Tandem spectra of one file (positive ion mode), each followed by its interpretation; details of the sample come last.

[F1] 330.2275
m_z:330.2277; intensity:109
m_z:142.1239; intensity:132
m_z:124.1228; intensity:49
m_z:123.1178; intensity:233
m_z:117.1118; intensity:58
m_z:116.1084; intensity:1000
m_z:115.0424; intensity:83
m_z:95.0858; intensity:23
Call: Ion C17H32NO5+, likely [M+H]+ of C17H31NO5; structure open. Likely class: Fatty Acyls. It comes off at 167 s.
Chance of each structure for C17H31NO5 [M+H]+: COCCN1C(C)(C)CC(OC(=O)CCCC(=O)O)CC1(C)C (in silico), p=0.09; COCCN1C(C)(C)CC(OC(=O)CCC(=O)OC)CC1(C)C (in silico), p=0.06; none of these, p=0.85
Peak formulas, by exact mass: 330.2277 = precursor; 142.1239 = C8H16NO+ (C9H16O4 lost); 123.1178 = C9H15+; 116.1084 = C6H14NO+

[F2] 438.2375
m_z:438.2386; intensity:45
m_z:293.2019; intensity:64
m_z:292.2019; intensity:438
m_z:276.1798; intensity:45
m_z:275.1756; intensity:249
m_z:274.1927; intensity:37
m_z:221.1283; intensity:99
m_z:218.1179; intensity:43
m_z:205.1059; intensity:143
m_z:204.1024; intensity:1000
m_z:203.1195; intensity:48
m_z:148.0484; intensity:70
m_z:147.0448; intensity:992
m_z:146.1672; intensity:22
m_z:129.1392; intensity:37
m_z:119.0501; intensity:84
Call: [M+H]+, C25H31N3O4, O=C(C=Cc1ccc(O)cc1)NCCCCNCCCNC(=O)C=Cc1ccc(O)cc1, Dicoumaroyl Spermidine [level 2]. Class: Benzene and substituted derivatives. It comes off at 184 s.
Peak formulas, by exact mass: 438.2386 = precursor; 293.2019 = C20H25N2+ (C5H7NO4 lost); 292.2019 = C16H26N3O2+ (C9H6O2 lost); 275.1756 = C16H23N2O2+ (C9H9NO2 lost); 274.1927 = C16H24N3O+ (C9H8O3 lost); 221.1283 = C12H17N2O2+ (*NCCCNC(=O)C=Cc1ccc(O)cc1); 204.1024 = C12H14NO2+ (*CCCNC(=O)C=Cc1ccc(O)cc1); 203.1195 = C12H15N2O+; 147.0448 = C9H7O2+ coumaroyl acylium; 129.1392 = C7H17N2+; 119.0501 = C8H7O+ (*C=Cc1ccc(O)cc1)

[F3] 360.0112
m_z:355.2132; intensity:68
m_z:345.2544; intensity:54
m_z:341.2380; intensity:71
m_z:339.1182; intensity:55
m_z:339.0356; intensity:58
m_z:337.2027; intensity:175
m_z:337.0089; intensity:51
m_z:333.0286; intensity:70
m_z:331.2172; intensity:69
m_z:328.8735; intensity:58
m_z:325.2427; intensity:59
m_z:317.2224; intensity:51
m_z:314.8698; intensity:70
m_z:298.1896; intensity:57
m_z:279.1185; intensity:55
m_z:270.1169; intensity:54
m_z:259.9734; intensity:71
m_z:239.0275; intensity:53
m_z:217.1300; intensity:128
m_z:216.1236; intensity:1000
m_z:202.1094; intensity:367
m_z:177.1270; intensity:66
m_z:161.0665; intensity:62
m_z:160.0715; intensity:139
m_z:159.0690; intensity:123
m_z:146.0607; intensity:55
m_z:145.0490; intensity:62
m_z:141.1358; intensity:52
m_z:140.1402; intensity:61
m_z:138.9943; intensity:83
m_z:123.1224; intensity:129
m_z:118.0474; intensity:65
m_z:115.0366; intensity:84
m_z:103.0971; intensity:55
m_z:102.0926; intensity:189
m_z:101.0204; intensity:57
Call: Unknown. It comes off at 197 s.

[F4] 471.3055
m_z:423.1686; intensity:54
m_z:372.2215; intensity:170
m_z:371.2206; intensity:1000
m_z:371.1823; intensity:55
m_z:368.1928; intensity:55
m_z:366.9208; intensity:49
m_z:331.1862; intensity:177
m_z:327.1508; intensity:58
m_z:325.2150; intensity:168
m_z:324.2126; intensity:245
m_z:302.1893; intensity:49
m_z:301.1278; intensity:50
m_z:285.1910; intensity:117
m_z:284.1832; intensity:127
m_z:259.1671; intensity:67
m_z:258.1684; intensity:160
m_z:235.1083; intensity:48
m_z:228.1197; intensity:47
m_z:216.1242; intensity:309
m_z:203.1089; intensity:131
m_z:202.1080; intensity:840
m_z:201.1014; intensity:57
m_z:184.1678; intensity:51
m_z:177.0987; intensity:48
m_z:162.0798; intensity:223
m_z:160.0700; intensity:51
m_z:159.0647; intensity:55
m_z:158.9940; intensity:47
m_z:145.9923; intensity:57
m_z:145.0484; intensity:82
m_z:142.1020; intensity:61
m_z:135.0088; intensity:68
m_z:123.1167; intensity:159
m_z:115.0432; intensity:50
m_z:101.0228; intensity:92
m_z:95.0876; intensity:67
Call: No confident match or formula. It comes off at 257 s.

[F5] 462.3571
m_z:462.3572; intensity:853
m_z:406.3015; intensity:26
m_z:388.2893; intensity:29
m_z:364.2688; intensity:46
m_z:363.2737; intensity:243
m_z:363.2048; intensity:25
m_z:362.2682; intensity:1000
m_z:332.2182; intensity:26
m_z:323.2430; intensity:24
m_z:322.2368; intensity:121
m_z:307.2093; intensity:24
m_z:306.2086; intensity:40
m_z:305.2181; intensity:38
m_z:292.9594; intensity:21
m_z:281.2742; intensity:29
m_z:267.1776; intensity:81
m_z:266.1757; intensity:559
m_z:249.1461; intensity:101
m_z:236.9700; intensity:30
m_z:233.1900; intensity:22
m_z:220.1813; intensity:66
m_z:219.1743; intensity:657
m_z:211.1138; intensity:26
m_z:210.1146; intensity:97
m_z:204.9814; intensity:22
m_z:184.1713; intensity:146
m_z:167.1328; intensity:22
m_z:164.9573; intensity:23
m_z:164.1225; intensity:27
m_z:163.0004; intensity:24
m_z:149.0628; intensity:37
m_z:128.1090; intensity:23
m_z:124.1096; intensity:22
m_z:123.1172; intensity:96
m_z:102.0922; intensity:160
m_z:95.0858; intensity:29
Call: Ion C28H48NO4+, likely [M+H]+ of C28H47NO4; structure open. It comes off at 302 s.
Chance of each structure for C28H47NO4 [M+H]+: CC(C)(C)c1cc(CCC(=O)OCCN2C(C)(C)CC(O)CC2(C)C)cc(C(C)(C)C)c1O (in silico), p=0.21; CC(C)(C)c1cc(CCC(=O)OC2CC(C)(C)N(CCO)C(C)(C)C2)cc(C(C)(C)C)c1O, p=0.04; CCCCc1cc(CCC(=O)OCCN2C(C)(C)CC(O)CC2(C)C)cc(CCCC)c1O, p=0.04; none of these, p=0.71
Peak formulas, by exact mass: 462.3572 = precursor; 362.2682 = C22H36NO3+ (C6H12O lost); 322.2368 = C19H32NO3+ (C9H16O lost); 266.1757 = C15H24NO3+ (C13H24O lost); 219.1743 = C15H23O+; 210.1146 = C11H16NO3+; 184.1713 = C11H22NO+; 123.1172 = C9H15+; 102.0922 = C5H12NO+

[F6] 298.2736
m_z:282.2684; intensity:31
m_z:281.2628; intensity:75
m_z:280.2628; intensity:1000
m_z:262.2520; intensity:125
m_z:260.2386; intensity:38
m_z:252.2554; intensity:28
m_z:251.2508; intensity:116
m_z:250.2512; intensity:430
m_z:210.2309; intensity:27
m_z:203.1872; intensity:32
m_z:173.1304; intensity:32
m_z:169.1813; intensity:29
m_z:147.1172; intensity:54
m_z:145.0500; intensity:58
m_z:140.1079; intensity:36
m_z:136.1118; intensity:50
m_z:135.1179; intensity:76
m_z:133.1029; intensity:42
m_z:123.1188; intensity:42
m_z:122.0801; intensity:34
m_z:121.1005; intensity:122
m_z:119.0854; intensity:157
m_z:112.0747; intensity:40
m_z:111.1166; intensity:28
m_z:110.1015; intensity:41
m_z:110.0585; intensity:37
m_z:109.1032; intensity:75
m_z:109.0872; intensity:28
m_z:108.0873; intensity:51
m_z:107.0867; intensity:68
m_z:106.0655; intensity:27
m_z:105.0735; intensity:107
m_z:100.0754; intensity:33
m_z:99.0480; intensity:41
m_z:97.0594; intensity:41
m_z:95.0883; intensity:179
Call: Ion C18H36NO2+, likely [M+H]+ of C18H35NO2; structure open. It comes off at 325 s.
Peak formulas, by exact mass: 280.2628 = C18H34NO+ (H2O lost); 262.2520 = C18H32N+ (2 H2O lost); 147.1172 = C11H15+ (C7H21NO2 lost); 136.1118 = C9H14N+ (C9H22O2 lost); 135.1179 = C10H15+ (C8H21NO2 lost); 121.1005 = C9H13+ (C9H23NO2 lost); 119.0854 = C9H11+ (C9H25NO2 lost); 107.0867 = C8H11+ (C10H25NO2 lost)

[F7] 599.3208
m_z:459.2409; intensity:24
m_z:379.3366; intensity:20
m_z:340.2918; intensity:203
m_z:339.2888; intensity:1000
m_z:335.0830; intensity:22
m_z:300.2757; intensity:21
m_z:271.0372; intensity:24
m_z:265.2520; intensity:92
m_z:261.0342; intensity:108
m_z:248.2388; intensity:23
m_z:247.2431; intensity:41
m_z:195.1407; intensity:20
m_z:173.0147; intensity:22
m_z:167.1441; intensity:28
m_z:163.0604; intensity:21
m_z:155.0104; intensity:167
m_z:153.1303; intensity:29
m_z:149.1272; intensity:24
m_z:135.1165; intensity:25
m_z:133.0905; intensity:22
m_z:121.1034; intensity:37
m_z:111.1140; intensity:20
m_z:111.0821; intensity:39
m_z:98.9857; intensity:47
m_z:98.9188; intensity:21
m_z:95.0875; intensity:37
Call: Ion C27H52O12P+, likely [M+H]+ of C27H51O12P; structure open. Likely class: Glycerophospholipids. It comes off at 356 s.
Peak formulas, by exact mass: 339.2888 = C21H39O3+; 265.2520 = C18H33O+; 247.2431 = C18H31+; 155.0104 = C3H8O5P+

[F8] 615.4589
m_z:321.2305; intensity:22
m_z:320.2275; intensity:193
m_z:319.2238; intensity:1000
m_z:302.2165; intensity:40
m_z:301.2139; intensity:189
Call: The ion is C36H64NaO6+. Likely class: Fatty Acyls. It comes off at 364 s.
Peak formulas, by exact mass: 319.2238 = C18H32NaO3+; 301.2139 = C18H30NaO2+

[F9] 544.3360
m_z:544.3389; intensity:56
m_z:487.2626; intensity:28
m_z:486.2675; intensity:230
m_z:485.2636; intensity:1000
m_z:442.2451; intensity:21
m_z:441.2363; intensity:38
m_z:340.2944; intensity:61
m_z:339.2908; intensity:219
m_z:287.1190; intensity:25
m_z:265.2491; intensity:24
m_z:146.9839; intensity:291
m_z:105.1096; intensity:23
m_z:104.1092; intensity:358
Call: Ion C26H52NNaO7P+, likely [M+Na]+ of C26H52NO7P; structure open. Likely class: Glycerophospholipids. It comes off at 369 s.
Peak formulas, by exact mass: 544.3389 = precursor; 485.2636 = C23H43NaO7P+ (C3H9N lost); 339.2908 = C21H39O3+; 146.9839 = C4H4O4P+

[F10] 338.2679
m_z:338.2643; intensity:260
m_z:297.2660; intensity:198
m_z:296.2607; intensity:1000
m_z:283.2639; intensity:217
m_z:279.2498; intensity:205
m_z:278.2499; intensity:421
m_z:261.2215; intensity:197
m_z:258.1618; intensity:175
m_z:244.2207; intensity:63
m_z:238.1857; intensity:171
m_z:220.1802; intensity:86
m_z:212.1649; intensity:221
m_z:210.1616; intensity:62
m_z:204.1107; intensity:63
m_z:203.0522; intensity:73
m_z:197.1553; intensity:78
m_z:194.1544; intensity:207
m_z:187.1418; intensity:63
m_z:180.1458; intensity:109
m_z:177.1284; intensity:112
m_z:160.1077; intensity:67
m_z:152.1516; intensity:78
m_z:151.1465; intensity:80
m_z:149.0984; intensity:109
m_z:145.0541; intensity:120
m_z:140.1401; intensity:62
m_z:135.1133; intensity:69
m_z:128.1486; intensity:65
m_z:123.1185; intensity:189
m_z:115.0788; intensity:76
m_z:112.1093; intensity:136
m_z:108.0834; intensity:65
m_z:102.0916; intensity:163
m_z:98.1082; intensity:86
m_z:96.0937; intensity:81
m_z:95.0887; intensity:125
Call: The ion is C20H36NO3+. It comes off at 389 s.
Chance of each structure for C20H35NO3 [M+H]+: CCCCCCCCCCN1C(=O)C(C(C)=O)=C(O)C1CC(C)C, p=0.11; [(2S,3R,11E)-2-acetamidohexadeca-11,15-dien-3-yl] acetate, C=CCCC=CCCCCCCCC(OC(C)=O)C(C)NC(C)=O, p=0.04; none of these, p=0.85
Peak formulas, by exact mass: 296.2607 = C18H34NO2+ (C2H2O lost); 283.2639 = C18H35O2+ (C2HNO lost); 278.2499 = C18H32NO+ (C2H4O2 lost); 261.2215 = C18H29O+ (C2H7NO2 lost); 212.1649 = C12H22NO2+ (C8H14O lost); 197.1553 = C12H21O2+ (C8H15NO lost); 194.1544 = C12H20NO+ (C8H16O2 lost); 177.1284 = C12H17O+ (C8H19NO2 lost); 102.0916 = C5H12NO+

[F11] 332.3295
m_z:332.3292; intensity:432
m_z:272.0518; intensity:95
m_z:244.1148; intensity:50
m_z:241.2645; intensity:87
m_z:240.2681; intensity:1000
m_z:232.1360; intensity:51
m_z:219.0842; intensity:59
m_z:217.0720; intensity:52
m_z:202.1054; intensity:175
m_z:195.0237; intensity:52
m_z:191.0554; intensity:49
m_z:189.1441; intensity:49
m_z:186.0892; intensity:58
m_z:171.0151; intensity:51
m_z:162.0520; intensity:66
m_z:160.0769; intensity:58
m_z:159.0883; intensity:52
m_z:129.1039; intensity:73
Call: [M]+ of C23H42N: Benzyl-dimethyl-tetradecylammonium, CCCCCCCCCCCCCC[N+](C)(C)Cc1ccccc1, or an isomer much like it. Likely class: Benzene and substituted derivatives. It comes off at 390 s.
Chance of each structure for C23H42N [M]+: Benzyl-dimethyl-tetradecylammonium, CCCCCCCCCCCCCC[N+](C)(C)Cc1ccccc1, p=0.43; none of these, p=0.57
Peak formulas, by exact mass: 332.3292 = precursor; 240.2681 = C16H34N+ (C7H8 lost)

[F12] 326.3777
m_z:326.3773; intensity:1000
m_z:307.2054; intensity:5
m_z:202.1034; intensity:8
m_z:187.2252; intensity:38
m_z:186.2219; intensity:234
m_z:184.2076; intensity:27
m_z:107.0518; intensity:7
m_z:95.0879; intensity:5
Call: [M]+ of C22H48N: Didecyl-dimethylammonium, CCCCCCCCCC[N+](C)(C)CCCCCCCCCC, or an isomer much like it. Likely class: Organonitrogen compounds. It comes off at 407 s.
Chance of each structure for C22H48N [M]+: Didecyl-dimethylammonium, CCCCCCCCCC[N+](C)(C)CCCCCCCCCC, p=0.96; none of these, p=0.04
Peak formulas, by exact mass: 326.3773 = precursor; 186.2219 = C12H28N+ (C10H20 lost); 184.2076 = C12H26N+ (C10H22 lost)

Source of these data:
Organism listed for the study: Trachymyrmex septentrionalis
Instrument: maXis
Extract: dichloromethane:methanol 2:1
Material: corn flour
Method: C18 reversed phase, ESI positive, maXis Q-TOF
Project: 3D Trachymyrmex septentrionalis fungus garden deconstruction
Tags: Trachymyrmex septentrionalis, Fungus garden
